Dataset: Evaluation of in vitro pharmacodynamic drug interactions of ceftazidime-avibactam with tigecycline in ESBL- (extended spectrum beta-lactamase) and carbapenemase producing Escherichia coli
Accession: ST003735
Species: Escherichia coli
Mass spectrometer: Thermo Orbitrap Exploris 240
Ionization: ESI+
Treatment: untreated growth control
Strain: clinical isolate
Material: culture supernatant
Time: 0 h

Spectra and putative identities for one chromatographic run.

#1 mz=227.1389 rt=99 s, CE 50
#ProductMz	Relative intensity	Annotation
55.0541	15.7	C4H7+ loss of C7H12N2O3
68.0493	49.6	C4H6N+ loss of C7H13NO3
69.0698	24.9	C5H9+ loss of C6H10N2O3
70.0651	74.6	C4H8N+ loss of C7H11NO3
72.0806	23.5	C4H10N+ loss of C7H9NO3
82.0650	75.2	C5H8N+ loss of C6H11NO3
86.0598	16.3	C4H8NO+ loss of C7H11NO2
86.0963	100.0	C5H12N+ loss of C6H7NO3
98.0964	31.7	C6H12N+ loss of C5H7NO3
113.0710	17.0	C5H9N2O+ loss of C6H10O2
124.1117	17.7	C8H14N+ loss of C3H5NO3
153.1385	64.9	C9H17N2+ loss of C2H2O3
181.1334	82.9	C10H17N2O+ loss of CH2O2
227.1392	20.2	C11H19N2O3+ precursor
ID: Ion C11H19N2O3+, likely [M+H]+ of C11H18N2O3; structure open. Class: Carboxylic acids and derivatives. Confidence 0.90.

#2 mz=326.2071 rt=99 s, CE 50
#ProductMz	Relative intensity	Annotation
70.0650	100.0	C4H8N+
72.0808	4.3	C4H10N+
86.0963	9.9	C5H12N+
116.0704	6.9	C5H10NO2+
167.0821	3.7
183.1492	8.4	C10H19N2O+ loss of C6H9NO3
229.1544	8.1	C11H21N2O3+ loss of C5H7NO
ID: Ion C16H28N3O4+, likely [M+H]+ of C16H27N3O4; structure open. Confidence 0.99.
Structure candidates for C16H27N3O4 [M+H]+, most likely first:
  Pro-Ile-Pro, CCC(C)C(NC(=O)C1CCCN1)C(=O)N1CCCC1C(=O)O (15%)
  Ile-Pro-Pro, CCC(C)C(N)C(=O)N1CCCC1C(=O)N1CCCC1C(=O)O (8%)
  Pro-Leu-Pro, CC(C)CC(NC(=O)C1CCCN1)C(=O)N1CCCC1C(=O)O (7%)
  not listed (70%)

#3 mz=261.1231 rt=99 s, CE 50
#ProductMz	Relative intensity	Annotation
68.0493	30.5	C4H6N+ loss of C10H11NO3
70.0649	43.2	C4H8N+ loss of C10H9NO3
84.0444	17.1	C4H6NO+ loss of C10H11NO2
91.0543	27.6	C7H7+ loss of C7H10N2O3
103.0543	15.8	C8H7+ loss of C6H10N2O3
107.0492	24.7	C7H7O+ loss of C7H10N2O2
120.0809	44.1	C8H10N+ loss of C6H7NO3
136.0757	29.8	C8H10NO+ loss of C6H7NO2
160.1118	74.1	C11H14N+ loss of C3H3NO3
170.0965	16.4	C12H12N+ loss of C2H5NO3
187.1227	100.0	C12H15N2+ loss of C2H2O3
197.1287	15.8
215.1184	40.7	C13H15N2O+ loss of CH2O2
261.1248	18.5	C14H17N2O3+ precursor
ID: Composition C14H17N2O3+; not identified further. Class: Carboxylic acids and derivatives. Confidence 1.00.
Structure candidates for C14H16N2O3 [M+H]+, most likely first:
  cyclo(-L-Phe-D-6-Hyp), O=C1C(Cc2ccccc2)N=C(O)C2(O)CCCN12 (14%)
  cyclo(Phe-4-Hyp), O=C1C(Cc2ccccc2)N=C(O)C2CC(O)CN12 (6%)
  3S-hydroxylcyclo(S-Pro-S-Phe), O=C1NC(Cc2ccccc2)C(=O)N2C(O)CCC12 (6%)
  not listed (74%)

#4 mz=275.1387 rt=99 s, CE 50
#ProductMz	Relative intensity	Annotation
54.0337	5.0	C3H4N+
55.0542	11.0	C4H7+
70.0650	100.0	C4H8N+
72.0808	5.0	C4H10N+
82.0650	20.4	C5H8N+ loss of C10H11NO3
91.0546	5.4	C7H7+ loss of C8H12N2O3
98.0964	29.8	C6H12N+ loss of C9H7NO3
120.0807	9.8	C8H10N+ loss of C7H9NO3
132.0807	5.4	C9H10N+ loss of C6H9NO3
176.0743	5.9
178.0866	4.8	C10H12NO2+ loss of C5H7NO
201.1397	4.1
229.1340	12.9	C14H17N2O+ loss of CH2O2
275.1396	5.6	C15H19N2O3+ precursor
ID: Ion C15H19N2O3+, likely [M+H]+ of C15H18N2O3; structure open. Class: Carboxylic acids and derivatives. Confidence 0.87.

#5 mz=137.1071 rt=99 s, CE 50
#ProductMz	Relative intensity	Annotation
55.0542	1.1	C4H7+ loss of C4H6N2
57.0697	1.8	C4H9+ loss of C4H4N2
68.0491	1.2	C4H6N+ loss of C4H7N
80.0490	1.0	C5H6N+ loss of C3H7N
95.0602	1.4	C5H7N2+ loss of C3H6
109.0760	7.5	C6H9N2+ loss of C2H4
122.0839	11.5	C7H10N2+•
137.1072	100.0	C8H13N2+ precursor
ID: Composition C8H13N2+; not identified further. Confidence 1.00.

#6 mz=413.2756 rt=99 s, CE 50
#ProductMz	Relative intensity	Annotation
70.0650	100.0	C4H8N+
72.0807	48.5	C4H10N+
84.0805	4.9	C5H10N+
86.0965	7.5	C5H12N+
86.9432	3.3
116.0707	6.3	C5H10NO2+
120.0812	4.8	C8H10N+
154.0867	6.7	C8H12NO2+
169.1336	29.5	C9H17N2O+
171.1495	7.3	C9H19N2O+
197.1292	14.6	C10H17N2O2+
199.1440	6.3	C10H19N2O2+
ID: Ion C20H37N4O5+, likely [M+H]+ of C20H36N4O5; structure open. Class: Polypeptides. Confidence 0.99.
Structure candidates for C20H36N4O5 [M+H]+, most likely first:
  CC(C)C(NC(=O)C(NC(=O)C(NC(=O)C1CCCN1)C(C)C)C(C)C)C(=O)O (in silico) (20%)
  not listed (80%)

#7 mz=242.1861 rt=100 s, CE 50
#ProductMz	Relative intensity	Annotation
69.0698	15.8	C5H9+ loss of C7H15N3O2
70.0651	69.2	C4H8N+ loss of C8H16N2O2
71.0684	27.7
84.0807	75.1	C5H10N+ loss of C7H14N2O2
85.0393	32.3	C3H5N2O+ loss of C9H19NO
86.0964	83.8	C5H12N+ loss of C7H12N2O2
112.0756	22.8	C6H10NO+ loss of C6H14N2O
113.1076	32.4	C6H13N2+ loss of C6H11NO2
129.1023	12.3	C6H13N2O+ loss of C6H11NO
141.1020	54.9	C7H13N2O+ loss of C5H11NO
152.1435	25.3	C10H18N+ loss of C2H6N2O2
197.1658	27.2
225.1596	100.0	C12H21N2O2+ loss of NH3
242.1871	24.2	C12H24N3O2+ precursor
ID: Ion C12H24N3O2+, likely [M+H]+ of C12H23N3O2; structure open. Confidence 0.72.
Structure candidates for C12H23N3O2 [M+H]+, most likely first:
  3-(4-aminobutyl)-6-(2-methylpropyl)piperazine-2,5-dione, CC(C)CC1NC(=O)C(CCCCN)NC1=O (34%)
  3-(4-aminobutyl)-6-[(2S)-butan-2-yl]piperazine-2,5-dione, CCC(C)C1NC(=O)C(CCCCN)NC1=O (in silico) (12%)
  not listed (54%)

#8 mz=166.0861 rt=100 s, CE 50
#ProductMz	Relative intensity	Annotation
93.0697	3.2	C7H9+ loss of C2H3NO2
103.0541	16.0	C8H7+ loss of CH5NO2
107.0493	3.2	C7H7O+ loss of C2H5NO
120.0807	100.0	C8H10N+ loss of CH2O2
ID: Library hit: Phenylalanine; C9H11NO2; [M+H]+; NC(Cc1ccccc1)C(=O)O. Class: Organic acids and derivatives > Carboxylic acids and derivatives.

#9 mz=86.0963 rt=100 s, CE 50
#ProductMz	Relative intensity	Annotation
41.0385	23.9	C3H5+ loss of C2H7N
42.0337	4.7	C2H4N+ loss of C3H8
43.0542	21.7	C3H7+ loss of C2H5N
44.0494	83.8	C2H6N+ loss of C3H6
57.0572	7.1
58.0650	3.4	C3H8N+ loss of C2H4
69.0336	2.6
69.0698	31.8	C5H9+ loss of NH3
86.0963	100.0	C5H12N+ precursor
ID: Composition C5H12N+; not identified further. Confidence 1.00.

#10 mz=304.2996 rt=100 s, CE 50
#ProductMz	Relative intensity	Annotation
58.0650	35.1	C3H8N+
91.0542	100.0	C7H7+
212.2373	21.9	C14H30N+ loss of C7H8
304.3000	31.5	C21H38N+ precursor
ID: Composition C21H38N+; not identified further. Class: Benzene and substituted derivatives. Confidence 1.00.

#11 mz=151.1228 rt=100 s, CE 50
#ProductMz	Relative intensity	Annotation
56.0495	3.6	C3H6N+ loss of C6H9N
81.8843	2.4
82.0652	2.2	C5H8N+ loss of C4H7N
110.0961	3.7	C7H12N+ loss of C2H3N
123.0917	8.9	C7H11N2+ loss of C2H4
136.0990	5.7	C8H12N2+•
151.1229	100.0	C9H15N2+ precursor
ID: Composition C9H15N2+; not identified further. Confidence 0.99.

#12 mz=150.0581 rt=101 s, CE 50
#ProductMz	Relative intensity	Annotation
56.0494	100.0	C3H6N+ loss of C2H6O2S
61.0105	73.5	C2H5S+ loss of C3H7NO2
74.0235	9.7	C2H4NO2+ loss of C3H8S
74.0600	5.1	C3H8NO+ loss of C2H4OS
84.0445	4.9	C4H6NO+ loss of CH6OS
87.0261	13.7	C4H7S+ loss of CH5NO2
102.0550	14.0	C4H8NO2+ loss of CH4S
104.0528	36.4	C4H10NS+ loss of CH2O2
122.0600	6.8
133.0317	21.1	C5H9O2S+ loss of NH3
150.0551	4.3
ID: Neutral formula C5H11NO2S ([M+H]+); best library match Methionine, SMILES CSCCC(N)C(=O)O. Belongs to Organic acids and derivatives / Carboxylic acids and derivatives.

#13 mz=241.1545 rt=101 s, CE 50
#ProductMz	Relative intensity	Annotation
55.0542	3.1	C4H7+ loss of C8H14N2O3
70.0650	100.0	C4H8N+ loss of C8H13NO3
72.0807	5.8	C4H10N+ loss of C8H11NO3
82.0650	7.0	C5H8N+ loss of C7H13NO3
86.0965	4.0	C5H12N+ loss of C7H9NO3
98.0965	6.0	C6H12N+ loss of C6H9NO3
128.0705	3.2	C6H10NO2+ loss of C6H11NO
144.1019	7.2	C7H14NO2+ loss of C5H7NO
168.0806	4.3
213.1024	7.0
ID: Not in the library, but it fragments like Pro-ile (CCC(C)C(NC(=O)C1CCCN1)C(=O)O) offset by +12.0000 = +C. (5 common, 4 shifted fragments) Formula C12H20N2O3, [M+H]+. Treat the relationship as a lead only.

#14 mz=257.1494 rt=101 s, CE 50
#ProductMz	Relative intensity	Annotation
56.0496	27.9	C3H6N+
58.0650	21.1	C3H8N+ loss of C9H13NO4
59.0490	20.7	C3H7O+ loss of C9H14N2O3
69.0701	23.5	C5H9+ loss of C7H12N2O4
70.0652	100.0	C4H8N+ loss of C8H13NO4
84.0444	26.8	C4H6NO+ loss of C8H15NO3
86.0965	46.3	C5H12N+ loss of C7H9NO4
91.0539	21.4	C7H7+ loss of C5H14N2O4
98.0598	36.9	C5H8NO+ loss of C7H13NO3
98.0971	23.5	C6H12N+ loss of C6H9NO4
99.0639	20.1
99.0999	26.9
105.0705	17.4	C8H9+ loss of C4H12N2O4
112.1118	22.1	C7H14N+ loss of C5H7NO4
ID: Composition C12H21N2O4+; not identified further. Class: Carboxylic acids and derivatives. Confidence 0.99.

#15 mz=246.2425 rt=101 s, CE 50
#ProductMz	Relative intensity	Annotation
69.0698	6.8	C5H9+ loss of C9H23NO2
70.0653	4.1
70.0729	3.5
86.0964	100.0
87.0996	61.7
126.0747	3.4
182.1003	9.8
246.2425	4.1	C14H32NO2+ precursor
ID: Composition C14H32NO2+; not identified further. Class: Fatty Acyls. Confidence 1.00.

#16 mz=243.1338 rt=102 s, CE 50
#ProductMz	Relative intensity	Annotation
56.0494	6.2	C3H6N+ loss of C8H13NO4
69.0698	4.8	C5H9+ loss of C6H10N2O4
70.0651	5.5	C4H8N+ loss of C7H11NO4
84.0443	96.7	C4H6NO+ loss of C7H13NO3
86.0963	100.0	C5H12N+ loss of C6H7NO4
98.0600	4.6	C5H8NO+ loss of C6H11NO3
129.0656	9.2	C5H9N2O2+ loss of C6H10O2
132.1019	18.9	C6H14NO2+ loss of C5H5NO2
197.1284	20.1	C10H17N2O2+ loss of CH2O2
ID: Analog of Pyroglutamylvaline (CC(C)C(NC(=O)C1CCC(=O)N1)C(=O)O); mass difference +14.0157, +CH2. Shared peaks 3, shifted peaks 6. Ion C11H19N2O4+, neutral C11H18N2O4. Probably one more CH2 (methylated form or homolog); the site is not known. Treat the relationship as a lead only.

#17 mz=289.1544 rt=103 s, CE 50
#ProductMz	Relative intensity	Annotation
70.0650	100.0	C4H8N+
96.0810	4.1	C6H10N+ loss of C10H11NO3
105.0700	4.7	C8H9+ loss of C8H12N2O3
118.0654	3.5
120.0808	13.3	C8H10N+ loss of C8H11NO3
130.0650	9.4	C9H8N+ loss of C7H13NO3
146.0963	45.1	C10H12N+ loss of C6H9NO3
158.0601	13.4	C10H8NO+ loss of C6H13NO2
192.1018	44.8	C11H14NO2+ loss of C5H7NO
243.1487	7.1	C15H19N2O+ loss of CH2O2
289.1545	7.1	C16H21N2O3+ precursor
ID: Ion C16H21N2O3+, likely [M+H]+ of C16H20N2O3; structure open. Class: Carboxylic acids and derivatives. Confidence 0.93.

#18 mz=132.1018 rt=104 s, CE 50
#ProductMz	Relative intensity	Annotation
41.0385	3.1	C3H5+ loss of C3H9NO2
43.0541	3.0	C3H7+ loss of C3H7NO2
44.0494	13.6	C2H6N+ loss of C4H8O2
56.0493	5.3
57.0334	17.8
58.0286	4.7
69.0698	7.1	C5H9+ loss of CH5NO2
84.0442	3.8
86.0600	4.9
86.0963	100.0	C5H12N+ loss of CH2O2
ID: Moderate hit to Leucine, CC(C)CC(N)C(=O)O; C6H13NO2 as [M+H]+. The formula is firmer than the structure. The spectrum does not separate it from Norleucine (CCCCC(N)C(=O)O). (Organic acids and derivatives / Carboxylic acids and derivatives) May be an in-source fragment of 16.

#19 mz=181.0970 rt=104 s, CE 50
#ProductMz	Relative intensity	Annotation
56.0494	1.7	C3H6N+ loss of C6H7NO2
70.0650	29.6	C4H8N+ loss of C5H5NO2
84.0443	10.7	C4H6NO+ loss of C5H7NO
97.0757	1.7	C5H9N2+ loss of C4H4O2
98.0598	1.4
125.0708	41.0	C6H9N2O+ loss of C3H4O
153.1021	8.5	C8H13N2O+ loss of CO
181.0970	100.0	C9H13N2O2+ precursor
ID: Composition C9H13N2O2+; not identified further. May be an in-source fragment. Confidence 0.99.

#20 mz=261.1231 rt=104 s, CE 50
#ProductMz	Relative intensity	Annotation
68.0493	23.2	C4H6N+ loss of C10H11NO3
70.0650	100.0	C4H8N+ loss of C10H9NO3
84.0443	25.0	C4H6NO+ loss of C10H11NO2
86.0603	15.5	C4H8NO+ loss of C10H9NO2
86.0965	19.0	C5H12N+ loss of C9H5NO3
91.0542	21.3	C7H7+ loss of C7H10N2O3
98.0600	30.6	C5H8NO+ loss of C9H9NO2
107.0491	71.0	C7H7O+ loss of C7H10N2O2
120.0808	71.0	C8H10N+ loss of C6H7NO3
136.0756	77.1	C8H10NO+ loss of C6H7NO2
154.0733	15.8	C7H10N2O2+•
155.0816	15.6
197.1285	36.2
261.1237	21.6	C14H17N2O3+ precursor
ID: C14H16N2O3, [M+H]+: cyclo(tyrosyl-prolyl) or an isomer (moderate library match). O=C1C(Cc2ccc(O)cc2)N=C(O)C2CCCN12. Belongs to Carboxylic acids and derivatives.

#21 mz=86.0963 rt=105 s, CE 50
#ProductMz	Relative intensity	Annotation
41.0385	22.0	C3H5+ loss of C2H7N
42.0338	5.0	C2H4N+ loss of C3H8
43.0542	21.3	C3H7+ loss of C2H5N
44.0494	84.7	C2H6N+ loss of C3H6
57.0572	6.7
58.0652	3.7	C3H8N+ loss of C2H4
69.0698	33.3	C5H9+ loss of NH3
86.0963	100.0	C5H12N+ precursor
ID: Composition C5H12N+; not identified further. May be an in-source fragment. Confidence 1.00.

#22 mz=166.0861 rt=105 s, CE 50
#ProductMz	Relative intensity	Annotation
93.0697	3.7	C7H9+ loss of C2H3NO2
103.0541	13.9	C8H7+ loss of CH5NO2
110.0713	4.9
120.0807	100.0	C8H10N+ loss of CH2O2
ID: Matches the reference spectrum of Phenylalanine. Formula C9H11NO2, ion [M+H]+, structure NC(Cc1ccccc1)C(=O)O. Belongs to Organic acids and derivatives > Carboxylic acids and derivatives.

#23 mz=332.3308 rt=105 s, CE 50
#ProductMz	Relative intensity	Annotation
58.0651	37.4	C3H8N+
60.0442	4.4
69.0698	3.0
72.0807	5.1	C4H10N+
74.0600	8.0
86.0963	32.1	C5H12N+
91.0542	100.0	C7H7+
173.1281	10.8
187.1441	10.3
240.2687	23.0	C16H34N+ loss of C7H8
332.3311	36.6	C23H42N+ precursor
ID: [M]+ of C23H42N: Benzyl-dimethyl-tetradecylammonium, CCCCCCCCCCCCCC[N+](C)(C)Cc1ccccc1, or an isomer much like it. Class: Benzene and substituted derivatives. Confidence 0.91.
Structure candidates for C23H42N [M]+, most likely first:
  Benzyl-dimethyl-tetradecylammonium, CCCCCCCCCCCCCC[N+](C)(C)Cc1ccccc1 (91%)
  not listed (9%)

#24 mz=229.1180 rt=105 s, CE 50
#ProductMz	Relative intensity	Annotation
70.0650	100.0	C4H8N+ loss of C6H9NO4
86.0963	3.3
ID: Ion C10H17N2O4+, likely [M+H]+ of C10H16N2O4; structure open. Class: Carboxylic acids and derivatives. Confidence 0.95.

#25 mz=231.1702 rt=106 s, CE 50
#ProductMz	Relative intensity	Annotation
55.0541	13.5	C4H7+ loss of C7H16N2O3
69.0697	5.7
70.0649	3.1	C4H8N+ loss of C7H15NO3
72.0807	100.0	C4H10N+ loss of C7H13NO3
86.0963	97.4	C5H12N+ loss of C6H11NO3
ID: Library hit: ValylIsoleucine; C11H22N2O3; [M+H]+; CCC(C)C(NC(=O)C(N)C(C)C)C(=O)O. Alternative with the same formula: Leucylvaline (CC(C)CC(N)C(=O)NC(C(=O)O)C(C)C). Compound class: Organic acids and derivatives > Carboxylic acids and derivatives.

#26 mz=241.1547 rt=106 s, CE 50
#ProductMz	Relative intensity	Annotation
70.0650	100.0	C4H8N+ loss of C8H13NO3
72.0805	7.0	C4H10N+ loss of C8H11NO3
82.0649	3.2	C5H8N+ loss of C7H13NO3
98.0965	5.1	C6H12N+ loss of C6H9NO3
144.1019	6.2	C7H14NO2+ loss of C5H7NO
ID: Level 3: related to the [M+H]+ ion of Pro-ile, CCC(C)C(NC(=O)C1CCCN1)C(=O)O, with +C (+12.0000 Da). (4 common, 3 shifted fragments) That gives C12H20N2O3 ([M+H]+). The formula is firmer than the structure.

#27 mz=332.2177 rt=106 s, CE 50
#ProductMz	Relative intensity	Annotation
58.0650	36.8	C3H8N+
60.0442	3.0
72.0807	3.6
74.0599	7.2	C3H8NO+
86.0963	31.6	C5H12N+
91.0542	100.0	C7H7+
173.1281	10.7	C8H17N2O2+ loss of C7H13NO3
187.1437	12.7	C9H19N2O2+ loss of C6H11NO3
240.2685	25.4
ID: Ion C15H30N3O5+, likely [M+H]+ of C15H29N3O5; structure open. Confidence 0.97.
Structure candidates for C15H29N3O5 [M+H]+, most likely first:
  Ile-Thr-Val, CCC(C)C(N)C(=O)NC(C(=O)NC(C(=O)O)C(C)C)C(C)O (50%)
  Leu-Thr-Val, CC(C)CC(N)C(=O)NC(C(=O)NC(C(=O)O)C(C)C)C(C)O (8%)
  not listed (42%)

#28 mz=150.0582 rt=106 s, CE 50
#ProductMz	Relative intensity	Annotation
56.0494	100.0	C3H6N+ loss of C2H6O2S
61.0106	64.5	C2H5S+ loss of C3H7NO2
74.0236	6.1	C2H4NO2+ loss of C3H8S
74.0600	7.1	C3H8NO+ loss of C2H4OS
84.0443	4.4	C4H6NO+ loss of CH6OS
87.0261	9.9	C4H7S+ loss of CH5NO2
94.0401	7.2
102.0550	10.1	C4H8NO2+ loss of CH4S
104.0526	33.9	C4H10NS+ loss of CH2O2
108.0444	4.4
122.0602	4.8
123.0664	5.1
126.0545	3.4
133.0315	22.5	C5H9O2S+ loss of NH3
ID: [M+H]+, C5H11NO2S, CSCCC(N)C(=O)O, Methionine [level 2]. (Organic acids and derivatives > Carboxylic acids and derivatives)

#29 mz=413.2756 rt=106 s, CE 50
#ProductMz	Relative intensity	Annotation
55.0543	3.1
70.0650	100.0	C4H8N+
72.0807	44.0	C4H10N+
116.0706	5.2	C5H10NO2+
120.0807	9.8	C8H10N+
121.0842	4.6
169.1335	30.4	C9H17N2O+
171.1489	10.3	C9H19N2O+
197.1283	15.7	C10H17N2O2+
199.1438	5.8	C10H19N2O2+
ID: Ion C20H37N4O5+, likely [M+H]+ of C20H36N4O5; structure open. Class: Polypeptides. Confidence 1.00.
Structure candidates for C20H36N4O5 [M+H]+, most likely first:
  CC(C)C(NC(=O)C(NC(=O)C(NC(=O)C1CCCN1)C(C)C)C(C)C)C(=O)O (in silico) (20%)
  not listed (80%)

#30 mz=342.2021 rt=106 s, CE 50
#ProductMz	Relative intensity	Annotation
70.0650	100.0	C4H8N+
86.0963	17.8	C5H12N+
183.1491	22.1	C10H19N2O+ loss of C6H9NO4
ID: Ion C16H28N3O5+, likely [M+H]+ of C16H27N3O5; structure open. Confidence 0.98.

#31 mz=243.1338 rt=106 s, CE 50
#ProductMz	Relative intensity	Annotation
56.0495	5.5	C3H6N+ loss of C8H13NO4
69.0697	3.7	C5H9+ loss of C6H10N2O4
70.0650	5.7	C4H8N+ loss of C7H11NO4
84.0443	100.0	C4H6NO+ loss of C7H13NO3
84.0807	5.3	C5H10N+ loss of C6H9NO4
86.0963	97.4	C5H12N+ loss of C6H7NO4
98.0601	8.3	C5H8NO+ loss of C6H11NO3
98.0961	4.6
129.0655	4.8	C5H9N2O2+ loss of C6H10O2
132.1018	22.2	C6H14NO2+ loss of C5H5NO2
197.1284	12.5	C10H17N2O2+ loss of CH2O2
ID: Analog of Pyroglutamylvaline (CC(C)C(NC(=O)C1CCC(=O)N1)C(=O)O); mass difference +14.0157, +CH2. 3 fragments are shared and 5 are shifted. Ion C11H19N2O4+, neutral C11H18N2O4. The link is tentative.

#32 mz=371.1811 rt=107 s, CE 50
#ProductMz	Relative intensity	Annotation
55.0542	24.0	C4H7+
69.0699	17.2	C5H9+
70.0650	81.1	C4H8N+
72.0807	100.0	C4H10N+
86.0964	79.0	C5H12N+
97.0280	26.2	C5H5O2+
113.0233	24.9	C5H5O3+
127.0865	40.1	C6H11N2O+
155.0816	20.8	C7H11N2O2+
162.0913	19.6	C10H12NO+
166.0864	19.9	C9H12NO2+
168.1019	17.8	C9H14NO2+
182.1173	16.7	C10H16NO2+ loss of C7H11NO5
226.1083	19.0
ID: Ion C17H27N2O7+, likely [M+H]+ of C17H26N2O7; structure open. Confidence 0.75.

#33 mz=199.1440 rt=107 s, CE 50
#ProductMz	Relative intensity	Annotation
69.0698	11.2	C5H9+ loss of C5H10N2O2
70.0650	29.7	C4H8N+ loss of C6H11NO2
72.0807	55.9	C4H10N+ loss of C6H9NO2
86.0963	100.0	C5H12N+ loss of C5H7NO2
109.0760	7.0	C6H9N2+ loss of C4H10O2
121.0759	31.4	C7H9N2+ loss of C3H10O2
125.0708	15.9	C6H9N2O+ loss of C4H10O
133.0758	9.4	C8H9N2+ loss of C2H10O2
135.0916	30.7	C8H11N2+ loss of C2H8O2
153.1021	10.1	C8H13N2O+ loss of C2H6O
153.1384	9.2	C9H17N2+ loss of CH2O2
163.0865	35.3
181.0969	18.0
199.1426	6.2	C10H19N2O2+ precursor
ID: Composition C10H19N2O2+; not identified further. Confidence 0.99.
